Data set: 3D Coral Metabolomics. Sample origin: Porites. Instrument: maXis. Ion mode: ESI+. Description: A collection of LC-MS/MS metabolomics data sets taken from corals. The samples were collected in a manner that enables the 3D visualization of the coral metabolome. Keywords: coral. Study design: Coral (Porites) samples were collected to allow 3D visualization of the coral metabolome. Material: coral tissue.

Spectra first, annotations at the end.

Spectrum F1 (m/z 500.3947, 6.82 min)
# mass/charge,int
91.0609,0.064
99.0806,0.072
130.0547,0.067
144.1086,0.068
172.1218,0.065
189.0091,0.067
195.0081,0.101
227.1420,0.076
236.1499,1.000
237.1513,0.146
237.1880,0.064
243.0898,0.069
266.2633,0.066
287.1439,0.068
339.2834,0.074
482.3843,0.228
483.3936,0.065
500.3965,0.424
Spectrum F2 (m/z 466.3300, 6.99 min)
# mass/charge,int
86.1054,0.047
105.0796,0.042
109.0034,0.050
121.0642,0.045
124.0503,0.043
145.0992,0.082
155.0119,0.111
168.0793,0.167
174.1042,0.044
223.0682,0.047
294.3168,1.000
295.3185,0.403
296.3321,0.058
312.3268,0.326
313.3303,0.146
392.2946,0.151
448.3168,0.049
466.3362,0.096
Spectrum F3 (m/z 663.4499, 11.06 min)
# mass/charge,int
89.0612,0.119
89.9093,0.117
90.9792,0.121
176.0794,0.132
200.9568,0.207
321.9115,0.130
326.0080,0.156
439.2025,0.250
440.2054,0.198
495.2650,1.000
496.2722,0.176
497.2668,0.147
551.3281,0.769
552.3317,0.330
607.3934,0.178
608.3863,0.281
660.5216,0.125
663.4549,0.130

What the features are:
F1 (500.3947): Composition C28H54NO6+; not identified further.
Annotated peaks: 500.3965 = precursor; 482.3843 = C28H52NO5+; 236.1499 = C10H22NO5+; 227.1420 = C16H19O+; 99.0806 = C6H11O+
F2 (466.3300): Likely formula C23H48NO6P ([M+H]+, ion C23H49NO6P+). Likely class: Glycerophospholipids.
Candidates for C23H48NO6P [M+H]+, with the chance of each: 0.09 CCCCCCCCC=CCCCCCCCCNCCOP(=O)(O)OCC(O)CO (in silico); 0.91 none of these
Annotated peaks: 448.3168 = C23H47NO5P+; 392.2946 = C20H43NO4P+; 312.3268 = C20H42NO+; 296.3321 = C20H42N+; 294.3168 = C20H40N+; 168.0793 = C5H15NO3P+; 121.0642 = C8H9O+
F3 (663.4499): Composition C42H64O4P+; not identified further.
Candidates for C42H63O4P [M+H]+, with the chance of each: 0.43 Tris(2,4-di-tert-butylphenyl)phosphate, CC(C)(C)c1ccc(OP(=O)(Oc2ccc(C(C)(C)C)cc2C(C)(C)C)Oc2ccc(C(C)(C)C)cc2C(C)(C)C)c(C(C)(C)C)c1; 0.57 none of these
Annotated peaks: 663.4549 = precursor; 607.3934 = C38H56O4P+; 551.3281 = C34H48O4P+; 495.2650 = C30H40O4P+; 439.2025 = C26H32O4P+
